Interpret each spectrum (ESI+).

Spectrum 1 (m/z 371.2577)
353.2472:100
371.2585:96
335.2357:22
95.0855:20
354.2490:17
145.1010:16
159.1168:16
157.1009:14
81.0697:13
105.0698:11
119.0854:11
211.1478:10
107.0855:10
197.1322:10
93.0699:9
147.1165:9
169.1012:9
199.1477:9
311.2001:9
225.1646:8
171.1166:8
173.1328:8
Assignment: Composition C24H35O3+; not identified further. Confidence 1.00. Retention 3.9 min.
Assigned peaks: 81.0697 = C6H9+; 93.0699 = C7H9+; 95.0855 = C7H11+; 105.0698 = C8H9+; 107.0855 = C8H11+; 119.0854 = C9H11+; 145.1010 = C11H13+; 147.1165 = C11H15+; 157.1009 = C12H13+; 159.1168 = C12H15+; 169.1012 = C13H13+; 171.1166 = C13H15+; 173.1328 = C13H17+; 197.1322 = C15H17+; 199.1477 = C15H19+; 211.1478 = C16H19+; 311.2001 = C21H27O2+ loss of C3H8O; 335.2357 = C24H31O+ loss of 2 H2O; 353.2472 = C24H33O2+ loss of H2O; 371.2585 = precursor

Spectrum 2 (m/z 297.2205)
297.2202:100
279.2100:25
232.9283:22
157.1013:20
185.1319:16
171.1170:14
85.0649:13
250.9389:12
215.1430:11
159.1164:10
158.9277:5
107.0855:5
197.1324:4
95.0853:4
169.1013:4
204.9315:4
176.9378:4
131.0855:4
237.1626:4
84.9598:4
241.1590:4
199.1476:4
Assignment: Composition C21H29O+; not identified further. Confidence 0.96. Retention 4.0 min.
Ranked candidates: 7-Dehydropregnenolone, CC(=O)C1CCC2C3=CC=C4CC(O)CCC4(C)C3CCC12C as [M+H-H2O]+ (26%); CC(=O)C1CCC2C3=CC=C4C=CCCC4(C)C3CCC12C as [M+H]+ (18%); not listed (56%)
Assigned peaks: 85.0649 = C5H9O+; 95.0853 = C7H11+; 107.0855 = C8H11+; 131.0855 = C10H11+; 157.1013 = C12H13+; 159.1164 = C12H15+; 169.1013 = C13H13+; 171.1170 = C13H15+; 185.1319 = C14H17+; 197.1324 = C15H17+; 199.1476 = C15H19+ loss of C6H10O; 215.1430 = C15H19O+ loss of C6H10; 237.1626 = C18H21+ loss of C3H8O; 241.1590 = C17H21O+ loss of C4H8; 279.2100 = C21H27+ loss of H2O; 297.2202 = precursor

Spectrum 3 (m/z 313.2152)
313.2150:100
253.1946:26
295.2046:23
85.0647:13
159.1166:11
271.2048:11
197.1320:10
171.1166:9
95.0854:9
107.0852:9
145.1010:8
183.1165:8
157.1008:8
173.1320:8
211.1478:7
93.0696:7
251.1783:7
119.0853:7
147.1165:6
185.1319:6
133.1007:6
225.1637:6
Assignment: Composition C21H29O2+; not identified further. Confidence 1.00. Retention 4.1 min.
Ranked candidates: dydrogesterone, CC(=O)C1CCC2C3C=CC4=CC(=O)CCC4(C)C3CCC12C as [M+H]+ (10%); 11alpha,12alpha-Epoxy-5beta-pregnane-3,20-dione, CC(=O)C1CCC2C3CCC4CC(=O)CCC4(C)C3C3OC3C12C as [M+H-H2O]+ (7%); CC(=O)C1CCC2C3=CCC4CC(=O)CCC4(C)C3CC(O)C12C as [M+H-H2O]+ (in silico) (3%); not listed (80%)
Assigned peaks: 85.0647 = C5H9O+; 93.0696 = C7H9+; 95.0854 = C7H11+; 107.0852 = C8H11+; 119.0853 = C9H11+; 133.1007 = C10H13+; 145.1010 = C11H13+; 147.1165 = C11H15+; 157.1008 = C12H13+; 159.1166 = C12H15+; 171.1166 = C13H15+; 173.1320 = C13H17+; 183.1165 = C14H15+; 185.1319 = C14H17+; 197.1320 = C15H17+; 211.1478 = C16H19+; 225.1637 = C17H21+ loss of C4H8O2; 251.1783 = C19H23+ loss of C2H6O2; 253.1946 = C19H25+ loss of C2H4O2; 271.2048 = C19H27O+ loss of C2H2O; 295.2046 = C21H27O+ loss of H2O; 313.2150 = precursor

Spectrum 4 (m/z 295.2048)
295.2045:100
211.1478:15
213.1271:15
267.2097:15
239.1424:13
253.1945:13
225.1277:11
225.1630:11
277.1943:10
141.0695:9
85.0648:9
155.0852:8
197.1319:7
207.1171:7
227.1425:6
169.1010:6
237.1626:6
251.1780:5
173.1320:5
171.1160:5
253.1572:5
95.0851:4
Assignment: Composition C21H27O+; not identified further. Confidence 0.92. Retention 4.1 min.
Assigned peaks: 85.0648 = C5H9O+; 95.0851 = C7H11+; 141.0695 = C11H9+; 155.0852 = C12H11+; 169.1010 = C13H13+; 171.1160 = C13H15+; 173.1320 = C13H17+; 197.1319 = C15H17+ loss of C6H10O; 207.1171 = C16H15+ loss of C5H12O; 211.1478 = C16H19+ loss of C5H8O; 213.1271 = C15H17O+ loss of C6H10; 225.1277 = C16H17O+ loss of C5H10; 225.1630 = C17H21+ loss of C4H6O; 227.1425 = C16H19O+ loss of C5H8; 237.1626 = C18H21+ loss of C3H6O; 239.1424 = C17H19O+ loss of C4H8; 251.1780 = C19H23+ loss of C2H4O; 253.1945 = C19H25+ loss of C2H2O; 267.2097 = C20H27+ loss of CO; 277.1943 = C21H25+ loss of H2O; 295.2045 = precursor

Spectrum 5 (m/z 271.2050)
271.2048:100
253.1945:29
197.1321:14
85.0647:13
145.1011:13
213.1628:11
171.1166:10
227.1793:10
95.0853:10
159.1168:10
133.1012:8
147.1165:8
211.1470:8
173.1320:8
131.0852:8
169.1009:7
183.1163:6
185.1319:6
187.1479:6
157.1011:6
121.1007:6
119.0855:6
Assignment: Composition C19H27O+; not identified further. Confidence 1.00. Retention 4.1 min.
Assigned peaks: 85.0647 = C5H9O+; 95.0853 = C7H11+; 119.0855 = C9H11+; 121.1007 = C9H13+; 131.0852 = C10H11+; 133.1012 = C10H13+; 145.1011 = C11H13+; 147.1165 = C11H15+; 157.1011 = C12H13+; 159.1168 = C12H15+; 169.1009 = C13H13+; 171.1166 = C13H15+; 173.1320 = C13H17+ loss of C6H10O; 183.1163 = C14H15+ loss of C5H12O; 185.1319 = C14H17+ loss of C5H10O; 187.1479 = C14H19+ loss of C5H8O; 197.1321 = C15H17+ loss of C4H10O; 211.1470 = C16H19+ loss of C3H8O; 213.1628 = C16H21+ loss of C3H6O; 227.1793 = C17H23+ loss of C2H4O; 253.1945 = C19H25+ loss of H2O; 271.2048 = precursor

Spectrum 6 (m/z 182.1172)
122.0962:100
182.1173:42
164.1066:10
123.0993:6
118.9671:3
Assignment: Composition C10H16NO2+; not identified further. Confidence 1.00. Retention 4.1 min.
Assigned peaks: 122.0962 = C8H12N+ loss of C2H4O2; 164.1066 = C10H14NO+ loss of H2O; 182.1173 = precursor

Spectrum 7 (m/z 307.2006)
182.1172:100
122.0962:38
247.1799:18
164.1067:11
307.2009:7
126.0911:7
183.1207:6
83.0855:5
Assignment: Tentative composition C17H27N2O3+. Confidence 0.51. Retention 4.1 min.
Assigned peaks: 83.0855 = C6H11+; 122.0962 = C8H12N+; 126.0911 = C7H12NO+; 164.1067 = C10H14NO+; 182.1172 = C10H16NO2+; 247.1799 = C15H23N2O+ loss of C2H4O2; 307.2009 = precursor

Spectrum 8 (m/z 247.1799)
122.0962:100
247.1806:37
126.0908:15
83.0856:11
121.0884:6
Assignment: Composition C15H23N2O+; not identified further. Confidence 0.98. Retention 4.1 min.
Assigned peaks: 83.0856 = C6H11+; 122.0962 = C8H12N+; 126.0908 = C7H12NO+; 247.1806 = precursor

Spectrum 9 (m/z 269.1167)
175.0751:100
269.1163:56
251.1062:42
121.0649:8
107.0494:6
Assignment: Composition C17H17O3+; not identified further. Confidence 1.00. Retention 4.1 min.
Assigned peaks: 107.0494 = C7H7O+; 121.0649 = C8H9O+; 175.0751 = C11H11O2+ loss of C6H6O; 251.1062 = C17H15O2+ loss of H2O; 269.1163 = precursor

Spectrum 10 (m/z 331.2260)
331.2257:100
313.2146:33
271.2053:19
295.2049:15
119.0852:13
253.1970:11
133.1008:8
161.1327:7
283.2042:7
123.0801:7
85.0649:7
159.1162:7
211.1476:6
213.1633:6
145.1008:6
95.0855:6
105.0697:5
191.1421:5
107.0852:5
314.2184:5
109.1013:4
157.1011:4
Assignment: Composition C21H31O3+; not identified further. Confidence 1.00. Retention 4.1 min.
Assigned peaks: 85.0649 = C5H9O+; 95.0855 = C7H11+; 105.0697 = C8H9+; 107.0852 = C8H11+; 109.1013 = C8H13+; 119.0852 = C9H11+; 123.0801 = C8H11O+; 133.1008 = C10H13+; 145.1008 = C11H13+; 157.1011 = C12H13+; 159.1162 = C12H15+; 161.1327 = C12H17+; 191.1421 = C13H19O+; 211.1476 = C16H19+; 213.1633 = C16H21+; 271.2053 = C19H27O+ loss of C2H4O2; 283.2042 = C20H27O+ loss of CH4O2; 295.2049 = C21H27O+ loss of 2 H2O; 313.2146 = C21H29O2+ loss of H2O; 331.2257 = precursor

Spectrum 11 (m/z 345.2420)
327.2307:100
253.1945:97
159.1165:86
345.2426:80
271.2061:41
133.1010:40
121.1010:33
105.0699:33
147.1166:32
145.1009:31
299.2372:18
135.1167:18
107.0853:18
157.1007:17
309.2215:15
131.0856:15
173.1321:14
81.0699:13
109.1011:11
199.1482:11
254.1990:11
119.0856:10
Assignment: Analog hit: a known compound | CC1(C(=O)O)CCCC2(C)C1CCC13CC(CCC21)C1(CO)OC31 | [M+H-H2O]+ | delta +28.0313 | +C2H4. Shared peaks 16, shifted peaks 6. Ion formula C22H33O3+. The formula is firmer than the structure. Retention 4.1 min.
Assigned peaks: 81.0699 = C6H9+; 105.0699 = C8H9+; 107.0853 = C8H11+; 109.1011 = C8H13+; 119.0856 = C9H11+; 121.1010 = C9H13+; 131.0856 = C10H11+; 133.1010 = C10H13+; 135.1167 = C10H15+; 145.1009 = C11H13+; 147.1166 = C11H15+; 157.1007 = C12H13+; 159.1165 = C12H15+; 173.1321 = C13H17+; 199.1482 = C15H19+; 253.1945 = C19H25+ loss of C3H8O3; 271.2061 = C19H27O+ loss of C3H6O2; 299.2372 = C21H31O+ loss of CH2O2; 309.2215 = C22H29O+ loss of 2 H2O; 327.2307 = C22H31O2+ loss of H2O; 345.2426 = precursor

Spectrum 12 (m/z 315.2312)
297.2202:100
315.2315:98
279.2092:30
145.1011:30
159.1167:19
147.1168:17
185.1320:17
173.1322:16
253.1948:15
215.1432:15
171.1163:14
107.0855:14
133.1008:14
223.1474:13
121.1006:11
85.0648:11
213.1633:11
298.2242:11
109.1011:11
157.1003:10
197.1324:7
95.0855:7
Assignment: Composition C21H31O2+; not identified further. Class: Steroids and steroid derivatives. Confidence 1.00. Retention 4.2 min.
Ranked candidates for C21H30O2 [M+H]+: CC(=O)C1CCC2=C3CC=C4CC(O)CCC4(C)C3CCC21C (24%); not listed (76%)
Assigned peaks: 85.0648 = C5H9O+; 95.0855 = C7H11+; 107.0855 = C8H11+; 109.1011 = C8H13+; 121.1006 = C9H13+; 133.1008 = C10H13+; 145.1011 = C11H13+; 147.1168 = C11H15+; 157.1003 = C12H13+; 159.1167 = C12H15+; 171.1163 = C13H15+; 173.1322 = C13H17+; 185.1320 = C14H17+; 197.1324 = C15H17+; 213.1633 = C16H21+; 215.1432 = C15H19O+; 253.1948 = C19H25+ loss of C2H6O2; 279.2092 = C21H27+ loss of 2 H2O; 297.2202 = C21H29O+ loss of H2O; 315.2315 = precursor

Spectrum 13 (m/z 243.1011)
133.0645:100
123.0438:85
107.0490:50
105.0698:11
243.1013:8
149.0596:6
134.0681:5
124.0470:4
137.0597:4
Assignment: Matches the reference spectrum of Equol. Formula C15H14O3, ion [M+H]+, structure c1cc(O)ccc1C1COc2cc(O)ccc2C1. Retention 4.2 min.
Assigned peaks: 105.0698 = C8H9+; 107.0490 = C7H7O+ hydroxybenzyl; 123.0438 = C7H7O2+; 133.0645 = C9H9O+; 137.0597 = C8H9O2+; 149.0596 = C9H9O2+ (piece *C1COc2cc(O)ccc2C1); 243.1013 = precursor

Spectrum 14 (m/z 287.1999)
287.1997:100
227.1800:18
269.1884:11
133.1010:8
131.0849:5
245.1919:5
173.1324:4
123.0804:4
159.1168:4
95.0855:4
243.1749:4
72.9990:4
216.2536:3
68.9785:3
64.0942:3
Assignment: Composition C19H27O2+; not identified further. Confidence 1.00. Retention 4.2 min.
Ranked candidates for C19H26O2 [M+H]+: 4-Androstene-3,17-dione, CC12CCC3C(CCC4=CC(=O)CCC43C)C1CCC2=O (30%); CC12CCC3C(CCC4=CCCC(=O)C43C)C1CCC2=O (12%); CC1CC(=O)CC2=C1C1CCC3(C)C(=O)CCC3C1CC2 (6%); not listed (52%)
Assigned peaks: 95.0855 = C7H11+; 123.0804 = C8H11O+; 131.0849 = C10H11+; 133.1010 = C10H13+; 159.1168 = C12H15+; 173.1324 = C13H17+; 227.1800 = C17H23+ loss of C2H4O2; 243.1749 = C17H23O+ loss of C2H4O; 287.1997 = precursor

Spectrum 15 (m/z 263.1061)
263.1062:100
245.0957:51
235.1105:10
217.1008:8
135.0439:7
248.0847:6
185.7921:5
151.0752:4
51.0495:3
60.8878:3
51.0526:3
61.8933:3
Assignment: Composition C18H15O2+; not identified further. Confidence 0.99. Retention 4.2 min.
Assigned peaks: 135.0439 = C8H7O2+; 217.1008 = C17H13+ loss of CH2O2; 235.1105 = C17H15O+ loss of CO; 245.0957 = C18H13O+ loss of H2O; 263.1062 = precursor

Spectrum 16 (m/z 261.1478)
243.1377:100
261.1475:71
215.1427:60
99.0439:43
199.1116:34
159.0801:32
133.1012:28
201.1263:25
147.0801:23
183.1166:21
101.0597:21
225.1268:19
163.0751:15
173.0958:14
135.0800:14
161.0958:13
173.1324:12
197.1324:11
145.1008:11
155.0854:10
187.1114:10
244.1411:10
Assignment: C16H21O3+; most likely C16H20O3 as [M+H]+. No structure assigned. Confidence 0.81. Retention 4.3 min.
Ranked candidates: CC(O)C=CC1C=CC(=O)C1=CCCCCCC(=O)O as [M+H-H2O]+ (7%); CC=CCC1C=CC(=O)C1=CCC1CCCC(=O)O1 as [M+H]+ (5%); not listed (88%)
Assigned peaks: 99.0439 = C5H7O2+; 101.0597 = C5H9O2+; 133.1012 = C10H13+; 135.0800 = C9H11O+; 145.1008 = C11H13+; 147.0801 = C10H11O+; 155.0854 = C12H11+; 159.0801 = C11H11O+; 161.0958 = C11H13O+; 163.0751 = C10H11O2+ loss of C6H10O; 173.0958 = C12H13O+ loss of C4H8O2; 173.1324 = C13H17+ loss of C3H4O3; 183.1166 = C14H15+ loss of C2H6O3; 187.1114 = C13H15O+ loss of C3H6O2; 197.1324 = C15H17+ loss of CH2O2 + H2O; 199.1116 = C14H15O+ loss of C2H6O2; 201.1263 = C14H17O+ loss of C2H4O2; 215.1427 = C15H19O+ loss of CH2O2; 225.1268 = C16H17O+ loss of 2 H2O; 243.1377 = C16H19O2+ loss of H2O; 261.1475 = precursor

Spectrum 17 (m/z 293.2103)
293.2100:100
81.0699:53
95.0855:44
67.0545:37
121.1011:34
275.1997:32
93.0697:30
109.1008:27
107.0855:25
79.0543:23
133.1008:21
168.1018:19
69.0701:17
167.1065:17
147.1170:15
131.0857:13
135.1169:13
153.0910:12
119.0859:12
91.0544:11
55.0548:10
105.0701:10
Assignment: Composition C18H29O3+; not identified further. Confidence 1.00. Retention 4.3 min.
Assigned peaks: 55.0548 = C4H7+; 67.0545 = C5H7+; 69.0701 = C5H9+; 79.0543 = C6H7+; 81.0699 = C6H9+; 91.0544 = C7H7+; 93.0697 = C7H9+; 95.0855 = C7H11+; 105.0701 = C8H9+; 107.0855 = C8H11+; 109.1008 = C8H13+; 119.0859 = C9H11+; 121.1011 = C9H13+; 131.0857 = C10H11+; 133.1008 = C10H13+; 135.1169 = C10H15+; 147.1170 = C11H15+; 153.0910 = C9H13O2+; 167.1065 = C10H15O2+; 275.1997 = C18H27O2+ loss of H2O; 293.2100 = precursor

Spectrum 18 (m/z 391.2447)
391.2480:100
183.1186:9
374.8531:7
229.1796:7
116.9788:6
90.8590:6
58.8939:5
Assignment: Unknown. Retention 4.3 min.

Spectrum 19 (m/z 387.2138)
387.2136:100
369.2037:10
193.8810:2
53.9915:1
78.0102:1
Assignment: Composition C21H32NaO5+; not identified further. Confidence 0.92. Retention 4.4 min.
Assigned peaks: 369.2037 = C21H30NaO4+ loss of H2O; 387.2136 = precursor

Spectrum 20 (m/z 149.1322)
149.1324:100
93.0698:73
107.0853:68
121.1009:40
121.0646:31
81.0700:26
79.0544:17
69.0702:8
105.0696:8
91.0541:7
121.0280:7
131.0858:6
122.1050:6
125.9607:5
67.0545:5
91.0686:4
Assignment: Composition C11H17+; not identified further. Confidence 1.00. Retention 4.4 min.
Assigned peaks: 67.0545 = C5H7+ loss of C6H10; 69.0702 = C5H9+ loss of C6H8; 79.0544 = C6H7+ loss of C5H10; 81.0700 = C6H9+ loss of C5H8; 91.0541 = C7H7+ loss of C4H10; 93.0698 = C7H9+ loss of C4H8; 105.0696 = C8H9+ loss of C3H8; 107.0853 = C8H11+ loss of C3H6; 121.1009 = C9H13+ loss of C2H4; 149.1324 = precursor

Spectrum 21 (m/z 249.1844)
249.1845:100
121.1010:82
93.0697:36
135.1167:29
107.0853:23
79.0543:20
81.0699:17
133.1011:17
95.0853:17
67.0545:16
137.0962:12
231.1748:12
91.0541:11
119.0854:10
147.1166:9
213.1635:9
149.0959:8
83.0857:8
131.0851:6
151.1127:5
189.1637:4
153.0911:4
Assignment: Composition C16H25O2+; not identified further. Confidence 1.00. Retention 4.5 min.
Assigned peaks: 67.0545 = C5H7+; 79.0543 = C6H7+; 81.0699 = C6H9+; 83.0857 = C6H11+; 91.0541 = C7H7+; 93.0697 = C7H9+; 95.0853 = C7H11+; 107.0853 = C8H11+; 119.0854 = C9H11+; 121.1010 = C9H13+; 131.0851 = C10H11+; 133.1011 = C10H13+; 135.1167 = C10H15+; 137.0962 = C9H13O+; 147.1166 = C11H15+; 149.0959 = C10H13O+; 153.0911 = C9H13O2+ loss of C7H12; 189.1637 = C14H21+ loss of C2H4O2; 213.1635 = C16H21+ loss of 2 H2O; 231.1748 = C16H23O+ loss of H2O; 249.1845 = precursor

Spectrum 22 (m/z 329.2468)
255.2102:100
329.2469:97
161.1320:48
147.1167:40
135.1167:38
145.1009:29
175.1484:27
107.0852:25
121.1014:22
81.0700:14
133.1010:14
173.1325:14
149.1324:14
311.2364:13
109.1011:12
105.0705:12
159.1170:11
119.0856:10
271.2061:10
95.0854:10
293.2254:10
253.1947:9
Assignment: Composition C22H33O2+; not identified further. Class: Steroids and steroid derivatives. Confidence 1.00. Retention 4.5 min.
Assigned peaks: 81.0700 = C6H9+; 95.0854 = C7H11+; 105.0705 = C8H9+; 107.0852 = C8H11+; 109.1011 = C8H13+; 119.0856 = C9H11+; 121.1014 = C9H13+; 133.1010 = C10H13+; 135.1167 = C10H15+; 145.1009 = C11H13+; 147.1167 = C11H15+; 149.1324 = C11H17+; 159.1170 = C12H15+; 161.1320 = C12H17+; 173.1325 = C13H17+; 175.1484 = C13H19+; 253.1947 = C19H25+ loss of C3H8O2; 255.2102 = C19H27+ loss of C3H6O2; 271.2061 = C19H27O+ loss of C3H6O; 293.2254 = C22H29+ loss of 2 H2O; 311.2364 = C22H31O+ loss of H2O; 329.2469 = precursor

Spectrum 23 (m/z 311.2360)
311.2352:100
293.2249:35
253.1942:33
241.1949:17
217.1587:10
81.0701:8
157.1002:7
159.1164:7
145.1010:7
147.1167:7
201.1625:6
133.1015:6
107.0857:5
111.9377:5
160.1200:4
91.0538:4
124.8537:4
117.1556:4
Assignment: Composition C22H31O+; not identified further. Confidence 0.99. Retention 4.5 min.
Assigned peaks: 81.0701 = C6H9+; 91.0538 = C7H7+; 107.0857 = C8H11+; 133.1015 = C10H13+; 145.1010 = C11H13+; 147.1167 = C11H15+; 157.1002 = C12H13+; 159.1164 = C12H15+; 201.1625 = C15H21+; 217.1587 = C15H21O+ loss of C7H10; 241.1949 = C18H25+ loss of C4H6O; 253.1942 = C19H25+ loss of C3H6O; 293.2249 = C22H29+ loss of H2O; 311.2352 = precursor

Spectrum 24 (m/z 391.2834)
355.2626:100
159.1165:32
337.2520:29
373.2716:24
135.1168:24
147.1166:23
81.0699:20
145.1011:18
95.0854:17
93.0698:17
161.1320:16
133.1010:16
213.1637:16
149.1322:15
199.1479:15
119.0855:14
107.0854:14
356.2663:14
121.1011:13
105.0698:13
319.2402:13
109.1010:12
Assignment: C24H39O4+; most likely C24H38O4 as [M+H]+. No structure assigned. Confidence 0.80. Retention 4.5 min.
Ranked candidates for C24H38O4 [M+H]+: CC(CCC(=O)O)C1CCC2C3CC(=O)C4CC(O)CCC4(C)C3CCC12C (9%); 3beta,7beta-Dihydroxychol-5-en-24-oic Acid, CC(CCC(=O)O)C1CCC2C3C(O)C=C4CC(O)CCC4(C)C3CCC12C (5%); not listed (86%)
Assigned peaks: 81.0699 = C6H9+; 93.0698 = C7H9+; 95.0854 = C7H11+; 105.0698 = C8H9+; 107.0854 = C8H11+; 109.1010 = C8H13+; 119.0855 = C9H11+; 121.1011 = C9H13+; 133.1010 = C10H13+; 135.1168 = C10H15+; 145.1011 = C11H13+; 147.1166 = C11H15+; 149.1322 = C11H17+; 159.1165 = C12H15+; 161.1320 = C12H17+; 199.1479 = C15H19+; 213.1637 = C16H21+; 337.2520 = C24H33O+ loss of 3 H2O; 355.2626 = C24H35O2+ loss of 2 H2O

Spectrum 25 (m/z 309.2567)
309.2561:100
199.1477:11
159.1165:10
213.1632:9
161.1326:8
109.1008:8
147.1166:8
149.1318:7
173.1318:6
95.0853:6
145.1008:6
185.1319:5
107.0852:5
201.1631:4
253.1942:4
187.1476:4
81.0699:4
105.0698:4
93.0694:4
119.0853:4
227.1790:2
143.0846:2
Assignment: Composition C23H33+; not identified further. May be an in-source fragment. Confidence 0.92. Retention 4.5 min.
Assigned peaks: 81.0699 = C6H9+; 93.0694 = C7H9+; 95.0853 = C7H11+; 105.0698 = C8H9+; 107.0852 = C8H11+; 109.1008 = C8H13+; 119.0853 = C9H11+; 143.0846 = C11H11+; 145.1008 = C11H13+; 147.1166 = C11H15+; 149.1318 = C11H17+; 159.1165 = C12H15+; 161.1326 = C12H17+; 173.1318 = C13H17+; 185.1319 = C14H17+; 187.1476 = C14H19+; 199.1477 = C15H19+; 201.1631 = C15H21+; 213.1632 = C16H21+ loss of C7H12; 227.1790 = C17H23+ loss of C6H10; 253.1942 = C19H25+ loss of C4H8; 309.2561 = precursor

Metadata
Sample origin: Rattus norvegicus
Acquired on: Q Exactive
Study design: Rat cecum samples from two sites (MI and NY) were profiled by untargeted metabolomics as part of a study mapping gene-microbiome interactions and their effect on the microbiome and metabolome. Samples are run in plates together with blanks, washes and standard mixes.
Extract: 50% MeOH
Setting: site MI
Method: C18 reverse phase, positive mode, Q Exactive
Material: cecum
Data set: CMI - SEED - Cecum Metabolomics
Tags: rat, cecum, SEED, CMI
